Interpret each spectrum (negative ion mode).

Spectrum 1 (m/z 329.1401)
strong (>30%): 161.024 [C9H5O3- (loss of C10H16O2)] 329.140 [C19H21O5- precursor]
medium (5-30%): 133.029 [C8H5O2- (loss of C11H16O3)] 134.037 [C8H6O2-•] 135.045 [C8H7O2- (loss of C11H14O3)] 137.024 [C7H5O3- (loss of C12H16O2)] 179.035 [C9H7O4- (loss of C10H14O)]
weak (<5%): 139.039 [C7H7O3- (loss of C12H14O2)] 145.029 178.027
C19H21O5-; most likely C19H22O5 as [M-H]-. No structure assigned. Estimated probability 0.94. Collision energy 27.5.

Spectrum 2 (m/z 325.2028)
strong (>30%): 201.113 [C10H17O4- (loss of C8H12O)] 213.113 [C11H17O4- (loss of C7H12O)] 307.192 [C18H27O4- (loss of H2O)] 325.203 [C18H29O5- precursor]
medium (5-30%): 111.081 125.096 [C8H13O-] 127.112 137.097 [C9H13O- (loss of C9H16O4)] 171.102 [C9H15O3- (loss of C9H14O2)] 289.182 [C18H25O3- (loss of 2 H2O)]
C18H29O5-; most likely C18H30O5 as [M-H]-. No structure assigned. Estimated probability 0.99. Collision energy 27.5.

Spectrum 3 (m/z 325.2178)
strong (>30%): 149.097 [C10H13O- (loss of C12H16O)] 163.112 [C11H15O- (loss of C11H14O)] 325.218 [C22H29O2- precursor]
medium (5-30%): 164.116 183.012
weak (<5%): 59.013 150.100
C22H29O2-; most likely C22H30O2 as [M-H]-. No structure assigned. Estimated probability 1.00. Collision energy 27.5.
Structure candidates for C22H30O2 [M-H]-, most likely first: Cc1cc(Cc2cc(C)cc(C(C)(C)C)c2O)c(O)c(C(C)C)c1 (0.19) | Cc1cc(Cc2cccc(C(C)(C)C)c2O)c(O)c(C(C)(C)C)c1 (0.05) | Cc1cc(Cc2cc(C(C)(C)C)ccc2O)c(O)c(C(C)(C)C)c1 (0.04) | Cc1cc(O)c(C(C)C)cc1Cc1cc(C(C)(C)C)c(O)cc1C (0.03) | Cc1cc(C(C)(C)C)cc(Cc2cc(C(C)(C)C)ccc2O)c1O (in silico) (0.03) | other (0.66)

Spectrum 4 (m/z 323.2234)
strong (>30%): 291.197 [C18H27O3- (loss of CH4O)] 323.224 [C19H31O4- precursor]
medium (5-30%): 59.013 197.118 [C11H17O3- (loss of C8H14O)] 237.150 [C14H21O3- (loss of C5H10O)] 273.187 [C18H25O2- (loss of CH6O2)] 305.213 [C19H29O3- (loss of H2O)]
weak (<5%): 181.123 [C11H17O2- (loss of C8H14O2)] 241.145 [C13H21O4- (loss of C6H10)] 292.201
C19H31O4-; most likely C19H32O4 as [M-H]-. No structure assigned. Estimated probability 0.96. Collision energy 27.5.

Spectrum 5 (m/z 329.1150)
strong (>30%): 134.060 [C8H8NO- (loss of C9H9NO4)] 162.056 [C9H8NO2- (loss of C8H9NO3)] 193.038 [C9H7NO4-•] 285.125 [C16H17N2O3- (loss of CO2)] 329.115 [C17H17N2O5- precursor]
medium (5-30%): 132.045 [C8H6NO- (loss of C9H11NO4)] 151.003 160.040 [C9H6NO2- (loss of C8H11NO3)] 161.048 [C9H7NO2-•] 178.998
C17H17N2O5-; most likely C17H18N2O5 as [M-H]-. No structure assigned. Estimated probability 0.97. Collision energy 27.5.

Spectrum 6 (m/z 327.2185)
strong (>30%): 327.218 [C18H31O5- precursor]
medium (5-30%): 85.028 171.102 [C9H15O3- (loss of C9H16O2)] 211.134 [C12H19O3- (loss of C6H12O2)] 229.145 [C12H21O4- (loss of C6H10O)]
weak (<5%): 57.033 97.065 183.139 [C11H19O2- (loss of C7H12O3)] 221.118 291.197 [C18H27O3- (loss of 2 H2O)]
Lipid FA 18:2;O3 (C18H32O5, [M-H]-), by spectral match. Collision energy 27.5.

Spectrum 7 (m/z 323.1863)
strong (>30%): 59.013 109.065 125.096 [C8H13O- (loss of C10H14O4)] 135.081 [C9H11O- (loss of C9H16O4)] 201.113 [C10H17O4- (loss of C8H10O)] 213.113 [C11H17O4- (loss of C7H10O)] 287.166 [C18H23O3- (loss of 2 H2O)] 305.176 [C18H25O4- (loss of H2O)] 323.187 [C18H27O5- precursor]
medium (5-30%): 123.081 [C8H11O-]
C18H27O5-; most likely C18H28O5 as [M-H]-. No structure assigned. Estimated probability 0.99. Collision energy 27.5.

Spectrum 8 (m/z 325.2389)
strong (>30%): 171.102 [C9H15O3- (loss of C10H18O)] 325.239 [C19H33O4- precursor]
medium (5-30%): 139.112 [C9H15O- (loss of C10H18O3)] 151.112 [C10H15O- (loss of C9H18O3)] 177.128 [C12H17O- (loss of C7H16O3)] 183.012 183.102 [C10H15O3- (loss of C9H18O)] 275.202 [C18H27O2- (loss of CH6O2)] 293.213 [C18H29O3- (loss of CH4O)] 307.228 [C19H31O3- (loss of H2O)]
C19H33O4-; most likely C19H34O4 as [M-H]-. No structure assigned. Class: Fatty Acyls. Estimated probability 0.97. Collision energy 27.5.

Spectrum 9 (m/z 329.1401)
strong (>30%): 269.082 [C16H13O4- (loss of C3H8O)] 299.093 [C17H15O5- (loss of C2H6)] 314.117 [C18H18O5-•] 329.140 [C19H21O5- precursor]
medium (5-30%): 121.029 [C7H5O2-] 147.045 [C9H7O2- (loss of C10H14O3)] 254.059 [C15H10O4-•] 270.086 271.098 [C16H15O4- (loss of C3H6O)] 281.083 [C17H13O4- (loss of C2H8O)]
C19H21O5-; most likely C19H22O5 as [M-H]-. No structure assigned. Estimated probability 1.00. Collision energy 27.5.
Structure candidates for C19H22O5 [M-H]-, most likely first: Fragransol B, COc1cc(C2Oc3c(OC)cc(CCO)cc3C2C)ccc1O (0.16) | other (0.84)

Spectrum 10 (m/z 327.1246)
strong (>30%): 145.029 [C9H5O2- (loss of C10H14O3)] 327.124 [C19H19O5- precursor]
medium (5-30%): 117.034 [C8H5O-] 139.076 [C8H11O2- (loss of C11H8O3)] 147.044 [C9H7O2- (loss of C10H12O3)] 175.040 [C10H7O3- (loss of C9H12O2)] 203.035 [C11H7O4- (loss of C8H12O)] 283.135 [C18H19O3- (loss of CO2)]
weak (<5%): 119.050 [C8H7O-] 121.029 [C7H5O2-]
Ion formula C19H19O5-; adduct and structure open. Class: Cinnamic acids and derivatives. Estimated probability 0.95. Collision energy 27.5.

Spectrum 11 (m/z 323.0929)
strong (>30%): 117.034 [C8H5O-] 121.029 [C7H5O2-] 162.032 [C9H6O3-•] 323.093 [C19H15O5- precursor]
medium (5-30%): 59.013 123.044 [C7H7O2-] 133.029 [C8H5O2- (loss of C11H10O3)] 134.037 145.029 [C9H5O2- (loss of C10H10O3)] 279.103 [C18H15O3- (loss of CO2)]
C19H15O5-; most likely C19H16O5 as [M-H]-. No structure assigned. Estimated probability 0.96. Collision energy 27.5.

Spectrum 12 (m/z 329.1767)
strong (>30%): 133.029 [C8H5O2- (loss of C12H20O2)] 314.153 [C19H22O4-•] 329.176 [C20H25O4- precursor]
medium (5-30%): 145.029 [C9H5O2- (loss of C11H20O2)] 175.040 [C10H7O3- (loss of C10H18O)] 177.019 [C9H5O4- (loss of C11H20)] 315.156
weak (<5%): 105.035 [C7H5O-] 160.016 161.024
C20H25O4-; most likely C20H26O4 as [M-H]-. No structure assigned. Class: Cinnamic acids and derivatives. Estimated probability 0.97. Collision energy 27.5.
Structure candidates for C20H26O4 [M-H]-, most likely first: COc1cc(C=CC(=O)OC2CC3CCC2(C)C3(C)C)ccc1O (0.19) | COc1cc(C=CC(=O)OC2CC3(C)CCC2C3(C)C)ccc1O (0.07) | other (0.74)

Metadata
Study organism: Michelia maudiae
MS platform: Q Exactive
Project: Reference metabolome of Michelia maudiae, several tissues, redundant spectra removed
